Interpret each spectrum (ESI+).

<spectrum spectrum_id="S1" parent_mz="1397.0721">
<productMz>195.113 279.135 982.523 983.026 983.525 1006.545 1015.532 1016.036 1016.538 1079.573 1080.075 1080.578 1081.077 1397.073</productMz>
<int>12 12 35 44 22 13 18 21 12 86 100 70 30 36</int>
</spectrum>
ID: Not annotated. Retention time: 4.3 min.

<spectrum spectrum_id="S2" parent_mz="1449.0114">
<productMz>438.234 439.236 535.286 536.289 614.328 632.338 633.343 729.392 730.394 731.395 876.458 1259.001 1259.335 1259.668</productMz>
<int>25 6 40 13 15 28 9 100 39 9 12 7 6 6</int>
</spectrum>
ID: Not annotated. Retention time: 4.4 min.

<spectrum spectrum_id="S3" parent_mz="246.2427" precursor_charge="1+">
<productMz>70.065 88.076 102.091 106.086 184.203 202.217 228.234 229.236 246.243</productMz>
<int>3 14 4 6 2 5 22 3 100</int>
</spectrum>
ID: Composition C14H32NO2+; not identified further. Retention time: 4.6 min.
Peak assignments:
  m/z 246.243 C14H32NO2+ precursor
  m/z 228.234 C14H30NO+ (loss of H2O)
  m/z 202.217 C12H28NO+ (loss of C2H4O)

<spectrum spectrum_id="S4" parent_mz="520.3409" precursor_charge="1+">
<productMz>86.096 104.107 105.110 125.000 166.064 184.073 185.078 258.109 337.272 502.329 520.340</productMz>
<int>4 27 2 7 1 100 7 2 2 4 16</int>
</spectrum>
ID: [M+H]+ of LPC 18:2, C26H50NO7P (rule-based lipid annotation). Retention time: 6.4 min.
Peak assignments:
  m/z 520.340 C26H51NO7P+ precursor
  m/z 502.329 C26H49NO6P+ (loss of H2O)
  m/z 184.073 C5H15NO4P+
  m/z 125.000 C2H6O4P+
  m/z 104.107 C5H14NO+
  m/z 86.096 C5H12N+

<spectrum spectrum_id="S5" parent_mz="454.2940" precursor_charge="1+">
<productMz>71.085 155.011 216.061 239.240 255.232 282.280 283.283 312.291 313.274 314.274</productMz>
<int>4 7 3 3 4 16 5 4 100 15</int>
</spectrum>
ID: lysophosphatidylethanolamine; LPE 16:0; C21H44NO7P; [M+H]+. Retention time: 6.5 min.
Peak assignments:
  m/z 313.274 C19H37O3+
  m/z 312.291 C19H38NO2+
  m/z 282.280 C18H36NO+
  m/z 155.011 C3H8O5P+

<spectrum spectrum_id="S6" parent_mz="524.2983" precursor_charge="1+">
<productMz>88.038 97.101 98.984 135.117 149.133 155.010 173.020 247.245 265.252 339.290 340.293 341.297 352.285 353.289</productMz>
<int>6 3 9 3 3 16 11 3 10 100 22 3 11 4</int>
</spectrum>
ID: Tentative: LPS 18:1 (C24H46NO9P, [M+H]+). The chain is known only by its carbons and double bonds. Belongs to lysophosphatidylserine. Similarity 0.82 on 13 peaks. Retention time: 6.6 min.
Peak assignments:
  m/z 352.285 C21H38NO3+
  m/z 339.290 C21H39O3+
  m/z 265.252 C18H33O+
  m/z 173.020 C3H10O6P+
  m/z 155.010 C3H8O5P+
  m/z 98.984 H4O4P+
  m/z 88.038 C3H6NO2+

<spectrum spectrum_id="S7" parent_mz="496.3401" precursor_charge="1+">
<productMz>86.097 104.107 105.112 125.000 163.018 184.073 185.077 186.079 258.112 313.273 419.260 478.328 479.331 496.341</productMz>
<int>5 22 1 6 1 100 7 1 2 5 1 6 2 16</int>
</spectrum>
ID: Fragments are those of a lysophosphatidylcholine. Mass fits LPC 16:0, C24H50NO7P, as [M+H]+. Retention time: 6.6 min.
Peak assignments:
  m/z 496.341 C24H51NO7P+ precursor
  m/z 478.328 C24H49NO6P+ (loss of H2O)
  m/z 313.273 C19H37O3+
  m/z 184.073 C5H15NO4P+
  m/z 125.000 C2H6O4P+
  m/z 104.107 C5H14NO+
  m/z 86.097 C5H12N+

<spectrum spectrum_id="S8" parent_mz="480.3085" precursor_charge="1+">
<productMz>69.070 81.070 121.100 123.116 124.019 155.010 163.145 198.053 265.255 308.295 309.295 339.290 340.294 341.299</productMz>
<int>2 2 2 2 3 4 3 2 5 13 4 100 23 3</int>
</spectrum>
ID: Fragments are those of a lysophosphatidylethanolamine. Mass fits LPE 18:1, C23H46NO7P, as [M+H]+. Retention time: 6.7 min.
Peak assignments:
  m/z 339.290 C21H39O3+
  m/z 308.295 C20H38NO+
  m/z 155.010 C3H8O5P+

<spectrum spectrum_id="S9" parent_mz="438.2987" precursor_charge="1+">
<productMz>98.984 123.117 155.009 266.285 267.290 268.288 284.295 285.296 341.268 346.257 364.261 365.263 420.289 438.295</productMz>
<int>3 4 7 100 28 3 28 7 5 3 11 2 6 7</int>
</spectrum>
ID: [M+H]+ of C21H44NO6P. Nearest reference: LPE O-16:1; the fit is partial. (ether lysophosphatidylethanolamine). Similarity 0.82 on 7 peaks. Retention time: 6.7 min.
Peak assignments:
  m/z 438.295 C21H45NO6P+ precursor
  m/z 420.289 C21H43NO5P+ (loss of H2O)
  m/z 364.261 C18H39NO4P+ (loss of C3H6O2)
  m/z 284.295 C18H38NO+
  m/z 266.285 C18H36N+
  m/z 98.984 H4O4P+

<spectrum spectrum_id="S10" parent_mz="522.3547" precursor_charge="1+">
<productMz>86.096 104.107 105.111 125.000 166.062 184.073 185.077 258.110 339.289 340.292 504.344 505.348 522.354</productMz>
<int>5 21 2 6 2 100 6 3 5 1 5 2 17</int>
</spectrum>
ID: [M+H]+ of LPC 18:1, C26H52NO7P (rule-based lipid annotation). Retention time: 6.8 min.
Peak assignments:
  m/z 522.354 C26H53NO7P+ precursor
  m/z 504.344 C26H51NO6P+ (loss of H2O)
  m/z 339.289 C21H39O3+
  m/z 184.073 C5H15NO4P+
  m/z 125.000 C2H6O4P+
  m/z 104.107 C5H14NO+
  m/z 86.096 C5H12N+

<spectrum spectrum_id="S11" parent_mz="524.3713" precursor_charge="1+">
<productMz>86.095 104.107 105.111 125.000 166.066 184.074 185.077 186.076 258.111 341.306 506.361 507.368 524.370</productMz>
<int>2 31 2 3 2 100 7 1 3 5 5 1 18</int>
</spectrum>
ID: LPC 18:0, C26H54NO7P, [M+H]+; lysophosphatidylcholine by its class-specific fragments. The spectrum gives chain length, not branching or attachment site. Retention time: 7.3 min.
Peak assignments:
  m/z 524.370 C26H55NO7P+ precursor
  m/z 506.361 C26H53NO6P+ (loss of H2O)
  m/z 341.306 C21H41O3+
  m/z 184.074 C5H15NO4P+
  m/z 104.107 C5H14NO+

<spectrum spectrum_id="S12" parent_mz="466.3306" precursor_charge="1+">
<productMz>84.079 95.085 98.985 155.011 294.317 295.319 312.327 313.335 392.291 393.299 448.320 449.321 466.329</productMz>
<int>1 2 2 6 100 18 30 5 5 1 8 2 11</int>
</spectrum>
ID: Ion C23H49NO6P+, likely [M+H]+ of C23H48NO6P; structure open. Class: Glycerophospholipids. Retention time: 7.3 min.
Peak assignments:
  m/z 466.329 C23H49NO6P+ precursor
  m/z 448.320 C23H47NO5P+ (loss of H2O)
  m/z 392.291 C20H43NO4P+ (loss of C3H6O2)
  m/z 312.327 C20H42NO+
  m/z 294.317 C20H40N+
  m/z 155.011 C3H8O5P+
Ranked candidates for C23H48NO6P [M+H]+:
  CCCCCCCCC=CCCCCCCCCNCCOP(=O)(O)OCC(O)CO (in silico) 9%
  none of these 91%

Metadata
Organism: Homo sapiens
Mass spectrometer: maXis
Preparation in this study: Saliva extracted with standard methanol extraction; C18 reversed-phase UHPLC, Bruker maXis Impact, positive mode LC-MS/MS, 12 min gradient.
Run details: material: saliva; time: time point 6; extract: methanol
Dataset: SEED - Saliva Metabolomics
Keywords: SEED, Saliva
